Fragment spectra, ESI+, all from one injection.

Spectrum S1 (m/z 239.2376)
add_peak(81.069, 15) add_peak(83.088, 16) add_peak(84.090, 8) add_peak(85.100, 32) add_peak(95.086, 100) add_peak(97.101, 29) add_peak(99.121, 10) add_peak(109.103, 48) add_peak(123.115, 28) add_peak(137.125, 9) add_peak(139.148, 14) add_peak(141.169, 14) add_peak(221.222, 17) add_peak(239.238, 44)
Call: The ion is C16H31O+. Likely class: Fatty Acyls. Possibly formed in the source. Observed at 7.7 min.
Assigned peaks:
  m/z 239.238 C16H31O+ precursor
  m/z 139.148 C10H19+
  m/z 123.115 C9H15+
  m/z 109.103 C8H13+
  m/z 97.101 C7H13+
  m/z 95.086 C7H11+
  m/z 85.100 C6H13+
  m/z 81.069 C6H9+

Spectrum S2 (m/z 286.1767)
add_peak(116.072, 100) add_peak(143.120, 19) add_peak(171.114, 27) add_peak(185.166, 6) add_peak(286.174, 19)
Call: Ion C13H24N3O4+, likely [M+H]+ of C13H23N3O4; structure open. Likely class: Carboxylic acids and derivatives. Observed at 0.9 min.
Possible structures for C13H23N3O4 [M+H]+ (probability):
  Gly-Leu-Pro, CC(C)CC(NC(=O)CN)C(=O)N1CCCC1C(=O)O (14%)
  Ala-Val-Pro, CC(N)C(=O)NC(C(=O)N1CCCC1C(=O)O)C(C)C (9%)
  Gly-Ile-Pro, CCC(C)C(NC(=O)CN)C(=O)N1CCCC1C(=O)O (6%)
  CC(C)CC(N)C(=O)NCC(=O)N1CCCC1C(=O)O (6%)
  Val-Ala-Pro, CC(NC(=O)C(N)C(C)C)C(=O)N1CCCC1C(=O)O (3%)
  something else (62%)
Assigned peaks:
  m/z 286.174 C13H24N3O4+ precursor
  m/z 185.166 C10H21N2O+
  m/z 171.114 C8H15N2O2+
  m/z 116.072 C5H10NO2+

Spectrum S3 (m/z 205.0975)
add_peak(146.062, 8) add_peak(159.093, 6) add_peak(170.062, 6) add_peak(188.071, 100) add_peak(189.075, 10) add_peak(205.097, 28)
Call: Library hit: Tryptophan; C11H12N2O2; [M+H]+; NC(Cc1c[nH]c2ccccc12)C(=O)O. Alternative with the same formula: O=C(O)CNCc1c[nH]c2ccccc12. Class: Organoheterocyclic compounds / Indoles and derivatives. Observed at 1.5 min.
Assigned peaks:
  m/z 205.097 C11H13N2O2+ precursor
  m/z 188.071 C11H10NO2+ (loss of NH3)
  m/z 159.093 C10H11N2+ (loss of CH2O2)

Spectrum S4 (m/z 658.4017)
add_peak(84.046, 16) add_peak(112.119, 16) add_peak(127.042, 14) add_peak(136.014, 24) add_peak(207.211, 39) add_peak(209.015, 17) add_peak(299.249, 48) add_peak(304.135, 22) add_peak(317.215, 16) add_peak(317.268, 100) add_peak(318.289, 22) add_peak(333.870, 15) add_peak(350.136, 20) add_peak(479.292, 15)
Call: The ion is C30H60NO14+. Another ion of the same compound would help confirm this. Observed at 5.5 min.
Assigned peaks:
  m/z 350.136 C21H20NO4+
  m/z 317.268 C18H37O4+
  m/z 304.135 C20H18NO2+
  m/z 207.211 C15H27+

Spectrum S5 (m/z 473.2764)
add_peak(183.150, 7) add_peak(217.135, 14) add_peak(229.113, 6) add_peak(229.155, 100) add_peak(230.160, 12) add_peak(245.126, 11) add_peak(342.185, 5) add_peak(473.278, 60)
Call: Ion C25H37N4O5+, likely [M+H]+ of C25H36N4O5; structure open. Likely class: Polypeptides. Observed at 3.1 min.
Possible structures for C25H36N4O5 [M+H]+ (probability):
  CCC(C)C(NC(=O)C1CCCN1C(=O)C(Cc1ccccc1)NC(=O)C1CCCN1)C(=O)O (in silico) (19%)
  CC(C)CC(NC(=O)C1CCCN1C(=O)C(Cc1ccccc1)NC(=O)C1CCCN1)C(=O)O (in silico) (3%)
  something else (78%)
Assigned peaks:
  m/z 473.278 C25H37N4O5+ precursor
  m/z 342.185 C24H24NO+
  m/z 229.155 C11H21N2O3+
  m/z 217.135 C13H17N2O+
  m/z 183.150 C10H19N2O+

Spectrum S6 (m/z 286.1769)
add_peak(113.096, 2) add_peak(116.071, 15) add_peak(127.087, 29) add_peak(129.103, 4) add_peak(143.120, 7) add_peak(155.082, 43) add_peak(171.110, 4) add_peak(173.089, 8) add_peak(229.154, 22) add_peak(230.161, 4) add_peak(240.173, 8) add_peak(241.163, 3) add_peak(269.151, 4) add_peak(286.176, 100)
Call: Ion C13H24N3O4+, likely [M+H]+ of C13H23N3O4; structure open. Likely class: Polypeptides. Observed at 1.4 min.
Possible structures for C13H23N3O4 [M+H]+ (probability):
  Gly-Pro-Ile, CCC(C)C(NC(=O)C1CCCN1C(=O)CN)C(=O)O (20%)
  Gly-Pro-Leu, CC(C)CC(NC(=O)C1CCCN1C(=O)CN)C(=O)O (17%)
  something else (63%)
Assigned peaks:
  m/z 286.176 C13H24N3O4+ precursor
  m/z 269.151 C13H21N2O4+ (loss of NH3)
  m/z 240.173 C12H22N3O2+ (loss of CH2O2)
  m/z 229.154 C11H21N2O3+ (loss of C2H3NO)
  m/z 155.082 C7H11N2O2+
  m/z 129.103 C6H13N2O+
  m/z 127.087 C6H11N2O+
  m/z 116.071 C5H10NO2+
  m/z 113.096 C7H13O+

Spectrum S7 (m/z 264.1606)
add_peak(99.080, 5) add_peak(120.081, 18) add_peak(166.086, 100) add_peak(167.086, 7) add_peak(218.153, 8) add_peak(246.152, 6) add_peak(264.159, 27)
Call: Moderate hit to Phe-C6:0, CCCCCC(=O)NC(Cc1ccccc1)C(=O)O; C15H21NO3 as [M+H]+. The formula is firmer than the structure. Observed at 4.3 min.
Assigned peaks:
  m/z 264.159 C15H22NO3+ precursor
  m/z 218.153 C14H20NO+ (loss of CH2O2)
  m/z 167.086 C13H11+ (loss of C2H11NO3)
  m/z 166.086 C9H12NO2+ (loss of C6H10O)
  m/z 120.081 C8H10N+
  m/z 99.080 C6H11O+

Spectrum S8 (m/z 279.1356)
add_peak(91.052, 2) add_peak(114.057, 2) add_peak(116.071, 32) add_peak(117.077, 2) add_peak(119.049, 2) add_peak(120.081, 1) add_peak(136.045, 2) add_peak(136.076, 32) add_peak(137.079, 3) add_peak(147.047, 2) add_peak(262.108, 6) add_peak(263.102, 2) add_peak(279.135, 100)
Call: Level 3: C14H18N2O4 | [M+H]+ | tyrosyl-proline or isomer | NC(Cc1ccc(O)cc1)C(=O)N1CCCC1C(=O)O. Compound class: Organic acids and derivatives / Carboxylic acids and derivatives. Observed at 0.9 min.
Assigned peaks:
  m/z 279.135 C14H19N2O4+ precursor
  m/z 262.108 C14H16NO4+ (loss of NH3)
  m/z 136.076 C8H10NO+
  m/z 120.081 C8H10N+
  m/z 119.049 C8H7O+
  m/z 116.071 C5H10NO2+
  m/z 91.052 C2H7N2O2+

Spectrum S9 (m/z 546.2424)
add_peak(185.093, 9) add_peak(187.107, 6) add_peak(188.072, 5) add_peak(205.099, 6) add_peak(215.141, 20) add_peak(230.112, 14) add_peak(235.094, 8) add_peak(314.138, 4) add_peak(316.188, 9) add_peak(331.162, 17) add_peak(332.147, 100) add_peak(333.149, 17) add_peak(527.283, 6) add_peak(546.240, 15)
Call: Ion C22H36N5O11+, likely [M+H]+ of C22H35N5O11; structure open. Observed at 1.2 min.
Possible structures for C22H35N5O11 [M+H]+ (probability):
  CC(C)C(NC(=O)C(N)CC(=O)O)C(=O)N1CCCC1C(=O)NC(CO)C(=O)NC(CCC(=O)O)C(=O)O (in silico) (11%)
  CC(C)C(N)C(=O)NC(CC(=O)O)C(=O)N1CCCC1C(=O)NC(CO)C(=O)NC(CCC(=O)O)C(=O)O (in silico) (4%)
  something else (85%)
Assigned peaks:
  m/z 546.240 C22H36N5O11+ precursor
  m/z 314.138 C13H20N3O6+
  m/z 230.112 C9H16N3O4+
  m/z 215.141 C15H19O+
  m/z 205.099 C16H13+
  m/z 188.072 C11H10NO2+
  m/z 187.107 C8H15N2O3+
  m/z 185.093 C8H13N2O3+

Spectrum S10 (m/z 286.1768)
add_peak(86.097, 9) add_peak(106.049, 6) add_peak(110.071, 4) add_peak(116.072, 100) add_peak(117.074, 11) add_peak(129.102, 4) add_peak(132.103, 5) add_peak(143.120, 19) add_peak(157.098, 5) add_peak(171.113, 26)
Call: Ion C13H24N3O4+, likely [M+H]+ of C13H23N3O4; structure open. Observed at 2.0 min.
Possible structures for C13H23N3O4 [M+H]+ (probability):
  Gly-Leu-Pro, CC(C)CC(NC(=O)CN)C(=O)N1CCCC1C(=O)O (26%)
  Gly-Ile-Pro, CCC(C)C(NC(=O)CN)C(=O)N1CCCC1C(=O)O (11%)
  CC(C)CC(N)C(=O)NCC(=O)N1CCCC1C(=O)O (5%)
  something else (58%)
Assigned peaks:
  m/z 171.113 C8H15N2O2+
  m/z 157.098 C7H13N2O2+
  m/z 132.103 C6H14NO2+
  m/z 129.102 C6H13N2O+
  m/z 116.072 C5H10NO2+
  m/z 110.071 C5H8N3+
  m/z 106.049 C3H8NO3+
  m/z 86.097 C5H12N+

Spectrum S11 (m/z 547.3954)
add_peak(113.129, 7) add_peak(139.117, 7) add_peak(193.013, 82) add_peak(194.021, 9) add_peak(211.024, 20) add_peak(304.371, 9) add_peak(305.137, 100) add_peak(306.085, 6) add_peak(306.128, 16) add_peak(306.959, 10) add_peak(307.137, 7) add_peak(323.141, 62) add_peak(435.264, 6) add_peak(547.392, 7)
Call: Ion C33H55O6+, likely [M+H]+ of C33H54O6; structure open. Likely class: Benzene and substituted derivatives. Observed at 9.9 min.
Possible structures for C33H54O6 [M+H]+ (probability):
  trioctyl benzene-1,2,4-tricarboxylate, CCCCCCCCOC(=O)c1ccc(C(=O)OCCCCCCCC)c(C(=O)OCCCCCCCC)c1 (36%)
  Tris(2-ethylhexyl)trimellitate, CCCCC(CC)COC(=O)c1ccc(C(=O)OCC(CC)CCCC)c(C(=O)OCC(CC)CCCC)c1 (17%)
  CCCCCC(C)COC(=O)c1ccc(C(=O)OCCC(C)CCCC)c(C(=O)OCCCCC(C)CC)c1 (4%)
  something else (43%)
Assigned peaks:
  m/z 305.137 C17H21O5+
  m/z 211.024 C9H7O6+
  m/z 193.013 C9H5O5+

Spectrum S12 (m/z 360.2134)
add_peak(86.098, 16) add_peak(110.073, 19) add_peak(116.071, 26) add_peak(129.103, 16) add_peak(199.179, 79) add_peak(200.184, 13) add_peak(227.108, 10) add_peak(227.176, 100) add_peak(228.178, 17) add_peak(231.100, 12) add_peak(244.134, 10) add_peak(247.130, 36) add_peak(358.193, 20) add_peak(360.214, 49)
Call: Ion C16H30N3O6+, likely [M+H]+ of C16H29N3O6; structure open. Observed at 1.6 min.
Possible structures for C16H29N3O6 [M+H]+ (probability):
  Leu-Leu-Asp, CC(C)CC(N)C(=O)NC(CC(C)C)C(=O)NC(CC(=O)O)C(=O)O (11%)
  Ile-Ile-Asp, CCC(C)C(N)C(=O)NC(C(=O)NC(CC(=O)O)C(=O)O)C(C)CC (10%)
  Leu-Ile-Asp, CCC(C)C(NC(=O)C(N)CC(C)C)C(=O)NC(CC(=O)O)C(=O)O (10%)
  Ile-Leu-Asp, CCC(C)C(N)C(=O)NC(CC(C)C)C(=O)NC(CC(=O)O)C(=O)O (10%)
  something else (59%)
Assigned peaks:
  m/z 360.214 C16H30N3O6+ precursor
  m/z 247.130 C10H19N2O5+
  m/z 244.134 C15H18NO2+
  m/z 227.176 C12H23N2O2+
  m/z 227.108 C15H15O2+
  m/z 199.179 C11H23N2O+
  m/z 129.103 C6H13N2O+
  m/z 116.071 C5H10NO2+

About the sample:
Species: Staphylococcus capitis
Instrument: maXis
Run details: extract: methanol; material: bacterial culture supernatant extract; setting: healthy human skin isolate; medium: Tryptic Soy Broth
Data set: Staphylococcus healthy skin isolates
Repository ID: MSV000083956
